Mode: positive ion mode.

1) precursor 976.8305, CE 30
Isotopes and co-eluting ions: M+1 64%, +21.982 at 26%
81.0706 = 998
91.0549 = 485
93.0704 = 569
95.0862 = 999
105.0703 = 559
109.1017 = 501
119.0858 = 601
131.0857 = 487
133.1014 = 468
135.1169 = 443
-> Ion C63H110NO6+, likely [M+NH4]+ of C63H106O6; structure open. RT = 216 s.
Assigned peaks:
- 81.0706: C6H9+
- 91.0549: C7H7+
- 93.0704: C7H9+
- 95.0862: C7H11+
- 105.0703: C8H9+
- 109.1017: C8H13+
- 119.0858: C9H11+
- 131.0857: C10H11+
- 133.1014: C10H13+
- 135.1169: C10H15+

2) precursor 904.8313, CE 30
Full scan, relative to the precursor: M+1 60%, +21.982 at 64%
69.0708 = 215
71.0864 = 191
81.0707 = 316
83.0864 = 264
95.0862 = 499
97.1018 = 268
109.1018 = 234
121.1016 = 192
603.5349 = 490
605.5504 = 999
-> Lipid: TG 54:2 (C57H106O6, [M+NH4]+). RT = 220 s.
Assigned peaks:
- 69.0708: C5H9+
- 71.0864: C5H11+
- 81.0707: C6H9+
- 83.0864: C6H11+
- 95.0862: C7H11+
- 97.1018: C7H13+
- 109.1018: C8H13+
- 121.1016: C9H13+

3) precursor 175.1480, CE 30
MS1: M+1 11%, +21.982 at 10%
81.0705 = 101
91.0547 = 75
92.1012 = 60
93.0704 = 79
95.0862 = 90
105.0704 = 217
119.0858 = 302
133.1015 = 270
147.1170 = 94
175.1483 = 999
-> The ion is C13H19+. RT = 218 s.
Assigned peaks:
- 81.0705: C6H9+
- 91.0547: C7H7+
- 93.0704: C7H9+
- 95.0862: C7H11+
- 105.0704: C8H9+
- 119.0858: C9H11+
- 133.1015: C10H13+
- 147.1170: C11H15+
- 175.1483: precursor

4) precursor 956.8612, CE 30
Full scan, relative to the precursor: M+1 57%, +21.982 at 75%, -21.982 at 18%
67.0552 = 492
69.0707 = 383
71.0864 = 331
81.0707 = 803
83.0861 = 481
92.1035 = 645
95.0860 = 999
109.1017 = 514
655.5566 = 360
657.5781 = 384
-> The ion is C61H114NO6+. RT = 221 s.
Assigned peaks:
- 67.0552: C5H7+
- 69.0707: C5H9+
- 71.0864: C5H11+
- 81.0707: C6H9+
- 83.0861: C6H11+
- 95.0860: C7H11+
- 109.1017: C8H13+
- 655.5566: C42H73NO4+•

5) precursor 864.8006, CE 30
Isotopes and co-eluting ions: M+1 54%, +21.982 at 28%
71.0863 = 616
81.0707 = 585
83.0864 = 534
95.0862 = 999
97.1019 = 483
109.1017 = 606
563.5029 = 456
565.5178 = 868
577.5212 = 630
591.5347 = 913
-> Level 3: TG 51:1 | C54H102O6 | [M+NH4]+. RT = 219 s.
Assigned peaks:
- 71.0863: C5H11+
- 81.0707: C6H9+
- 83.0864: C6H11+
- 95.0862: C7H11+
- 97.1019: C7H13+
- 109.1017: C8H13+
- 577.5212: C37H69O4+

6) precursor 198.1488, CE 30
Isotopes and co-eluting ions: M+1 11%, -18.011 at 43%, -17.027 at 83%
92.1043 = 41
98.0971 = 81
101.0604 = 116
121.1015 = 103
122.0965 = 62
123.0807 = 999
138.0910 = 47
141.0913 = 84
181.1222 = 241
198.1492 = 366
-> The ion is C11H20NO2+. RT = 222 s.
Assigned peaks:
- 98.0971: C6H12N+
- 101.0604: C5H9O2+
- 121.1015: C9H13+
- 122.0965: C8H12N+
- 123.0807: C8H11O+
- 141.0913: C8H13O2+
- 198.1492: precursor

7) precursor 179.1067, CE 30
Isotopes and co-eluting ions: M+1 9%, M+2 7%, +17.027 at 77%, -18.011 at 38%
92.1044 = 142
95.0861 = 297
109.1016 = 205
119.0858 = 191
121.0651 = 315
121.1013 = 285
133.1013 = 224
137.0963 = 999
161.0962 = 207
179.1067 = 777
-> The ion is C11H15O2+. RT = 223 s.
Assigned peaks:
- 95.0861: C7H11+
- 109.1016: C8H13+
- 119.0858: C9H11+
- 121.0651: C8H9O+
- 121.1013: C9H13+
- 133.1013: C10H13+
- 137.0963: C9H13O+
- 161.0962: C11H13O+
- 179.1067: precursor

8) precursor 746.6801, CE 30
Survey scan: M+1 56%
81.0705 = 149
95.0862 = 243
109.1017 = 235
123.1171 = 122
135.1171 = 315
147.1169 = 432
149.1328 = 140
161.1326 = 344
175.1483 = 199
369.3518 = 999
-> CE 24:4, C51H84O2, [M+NH4]+; cholesteryl ester by its class-specific fragments. RT = 220 s.
Assigned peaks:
- 81.0705: C6H9+
- 95.0862: C7H11+
- 109.1017: C8H13+
- 123.1171: C9H15+
- 135.1171: C10H15+
- 147.1169: C11H15+
- 149.1328: C11H17+
- 161.1326: C12H17+
- 175.1483: C13H19+
- 369.3518: C27H45+

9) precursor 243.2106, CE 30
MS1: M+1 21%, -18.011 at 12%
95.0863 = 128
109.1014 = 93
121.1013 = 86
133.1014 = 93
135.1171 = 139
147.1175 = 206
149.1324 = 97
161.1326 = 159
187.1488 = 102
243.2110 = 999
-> The ion is C18H27+. RT = 217 s.
Assigned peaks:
- 95.0863: C7H11+
- 109.1014: C8H13+
- 121.1013: C9H13+
- 133.1014: C10H13+
- 135.1171: C10H15+
- 147.1175: C11H15+
- 149.1324: C11H17+
- 161.1326: C12H17+
- 187.1488: C14H19+
- 243.2110: precursor

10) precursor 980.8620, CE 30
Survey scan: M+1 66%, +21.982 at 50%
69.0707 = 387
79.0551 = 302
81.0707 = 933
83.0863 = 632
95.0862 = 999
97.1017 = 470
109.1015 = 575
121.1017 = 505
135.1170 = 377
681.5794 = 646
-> Ion C63H114NO6+, likely [M+NH4]+ of C63H110O6; structure open. RT = 219 s.
Assigned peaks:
- 69.0707: C5H9+
- 79.0551: C6H7+
- 81.0707: C6H9+
- 83.0863: C6H11+
- 95.0862: C7H11+
- 97.1017: C7H13+
- 109.1015: C8H13+
- 121.1017: C9H13+
- 135.1170: C10H15+

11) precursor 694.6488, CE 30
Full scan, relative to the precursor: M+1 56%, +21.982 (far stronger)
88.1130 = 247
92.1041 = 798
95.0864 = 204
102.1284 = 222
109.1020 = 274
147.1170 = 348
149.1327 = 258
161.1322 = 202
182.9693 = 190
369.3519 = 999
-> The ion is C47H84NO2+. RT = 220 s.
Assigned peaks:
- 95.0864: C7H11+
- 109.1020: C8H13+
- 147.1170: C11H15+
- 149.1327: C11H17+
- 369.3519: C27H45+

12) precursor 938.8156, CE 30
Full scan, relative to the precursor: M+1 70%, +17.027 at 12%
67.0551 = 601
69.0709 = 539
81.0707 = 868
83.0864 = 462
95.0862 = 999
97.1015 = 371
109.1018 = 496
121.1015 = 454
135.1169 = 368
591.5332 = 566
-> The ion is C60H108NO6+. Class: Glycerolipids. RT = 216 s.
Assigned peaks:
- 67.0551: C5H7+
- 69.0709: C5H9+
- 81.0707: C6H9+
- 83.0864: C6H11+
- 95.0862: C7H11+
- 97.1015: C7H13+
- 109.1018: C8H13+
- 121.1015: C9H13+
- 135.1169: C10H15+

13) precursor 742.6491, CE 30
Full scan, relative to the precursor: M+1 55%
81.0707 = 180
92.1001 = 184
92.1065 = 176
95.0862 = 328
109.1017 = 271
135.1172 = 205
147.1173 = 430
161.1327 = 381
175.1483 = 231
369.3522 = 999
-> Lipid: CE 24:6 (C51H80O2, [M+NH4]+). RT = 216 s.
Assigned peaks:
- 81.0707: C6H9+
- 95.0862: C7H11+
- 109.1017: C8H13+
- 135.1172: C10H15+
- 147.1173: C11H15+
- 161.1327: C12H17+
- 175.1483: C13H19+
- 369.3522: C27H45+

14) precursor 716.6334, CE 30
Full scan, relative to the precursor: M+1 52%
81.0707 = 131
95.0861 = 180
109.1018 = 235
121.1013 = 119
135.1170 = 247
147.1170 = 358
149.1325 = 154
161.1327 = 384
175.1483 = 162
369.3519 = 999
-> Level 3: CE 22:5 | C49H78O2 | [M+NH4]+. RT = 222 s.
Assigned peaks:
- 81.0707: C6H9+
- 95.0861: C7H11+
- 109.1018: C8H13+
- 121.1013: C9H13+
- 135.1170: C10H15+
- 147.1170: C11H15+
- 149.1325: C11H17+
- 161.1327: C12H17+
- 175.1483: C13H19+
- 369.3519: C27H45+

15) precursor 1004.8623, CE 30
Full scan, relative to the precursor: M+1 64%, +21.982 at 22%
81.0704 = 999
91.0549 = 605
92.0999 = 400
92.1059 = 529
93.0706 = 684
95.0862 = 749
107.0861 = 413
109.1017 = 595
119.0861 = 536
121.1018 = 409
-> Ion C65H114NO6+, likely [M+NH4]+ of C65H110O6; structure open. RT = 219 s.
Assigned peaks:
- 81.0704: C6H9+
- 91.0549: C7H7+
- 93.0706: C7H9+
- 95.0862: C7H11+
- 107.0861: C8H11+
- 109.1017: C8H13+
- 119.0861: C9H11+
- 121.1018: C9H13+

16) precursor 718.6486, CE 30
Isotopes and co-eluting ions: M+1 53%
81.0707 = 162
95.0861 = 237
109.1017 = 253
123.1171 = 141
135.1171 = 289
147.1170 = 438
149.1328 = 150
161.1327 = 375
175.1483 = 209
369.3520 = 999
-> cholesteryl ester; CE 22:4; C49H80O2; [M+NH4]+. RT = 217 s.
Assigned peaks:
- 81.0707: C6H9+
- 95.0861: C7H11+
- 109.1017: C8H13+
- 123.1171: C9H15+
- 135.1171: C10H15+
- 147.1170: C11H15+
- 149.1328: C11H17+
- 161.1327: C12H17+
- 175.1483: C13H19+
- 369.3520: C27H45+

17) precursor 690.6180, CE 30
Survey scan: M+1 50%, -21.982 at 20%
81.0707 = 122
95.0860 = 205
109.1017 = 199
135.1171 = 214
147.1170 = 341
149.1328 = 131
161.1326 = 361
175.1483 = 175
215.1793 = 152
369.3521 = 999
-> CE 20:4, C47H76O2, [M+NH4]+; cholesteryl ester by its class-specific fragments. RT = 221 s.
Assigned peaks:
- 81.0707: C6H9+
- 95.0860: C7H11+
- 109.1017: C8H13+
- 135.1171: C10H15+
- 147.1170: C11H15+
- 149.1328: C11H17+
- 161.1326: C12H17+
- 175.1483: C13H19+
- 369.3521: C27H45+

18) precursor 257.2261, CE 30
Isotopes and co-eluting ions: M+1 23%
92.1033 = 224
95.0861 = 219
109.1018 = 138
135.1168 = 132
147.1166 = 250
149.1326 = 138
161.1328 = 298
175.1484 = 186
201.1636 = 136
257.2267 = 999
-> The ion is C19H29+. RT = 217 s.
Assigned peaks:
- 95.0861: C7H11+
- 109.1018: C8H13+
- 135.1168: C10H15+
- 149.1326: C11H17+
- 161.1328: C12H17+
- 175.1484: C13H19+
- 257.2267: precursor
Structure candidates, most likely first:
- Androstane-3,17-diol, CC12CCC3C(CCC4CC(O)CCC43C)C1CCC2O as [M+H-2H2O]+ (16%)
- CC12CCCC1C1CC=C3CC(O)CCC3(C)C1CC2 as [M+H-H2O]+ (9%)
- CC12CCCC=C1CCC1C2CCC2(C)C(O)CCC12 as [M+H-H2O]+ (9%)
- something else (66%)

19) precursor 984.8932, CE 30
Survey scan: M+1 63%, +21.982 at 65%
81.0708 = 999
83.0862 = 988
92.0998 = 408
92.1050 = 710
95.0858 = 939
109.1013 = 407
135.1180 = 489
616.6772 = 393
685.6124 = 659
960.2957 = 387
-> The ion is C63H118NO6+. RT = 222 s.
Assigned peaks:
- 81.0708: C6H9+
- 83.0862: C6H11+
- 95.0858: C7H11+
- 109.1013: C8H13+
- 135.1180: C10H15+
- 616.6772: C43H86N+

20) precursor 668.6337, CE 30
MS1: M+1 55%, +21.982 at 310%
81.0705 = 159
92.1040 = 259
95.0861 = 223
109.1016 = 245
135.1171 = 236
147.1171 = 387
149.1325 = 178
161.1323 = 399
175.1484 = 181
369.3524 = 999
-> The ion is C45H82NO2+. RT = 219 s.
Assigned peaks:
- 81.0705: C6H9+
- 95.0861: C7H11+
- 109.1016: C8H13+
- 135.1171: C10H15+
- 147.1171: C11H15+
- 149.1325: C11H17+
- 175.1484: C13H19+
- 369.3524: C27H45+

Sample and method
Organism or sample type: Homo sapiens
MS platform: Thermo Q Exactive Orbitrap
Sample metadata: extract: methanol; strain: A375; method: positive ion mode, C18 reversed phase; material: melanoma cells; chromatography: Reversed phase; Phenomenex Kinetex C18 (30 x 2.1mm,1.7 um)
Dataset: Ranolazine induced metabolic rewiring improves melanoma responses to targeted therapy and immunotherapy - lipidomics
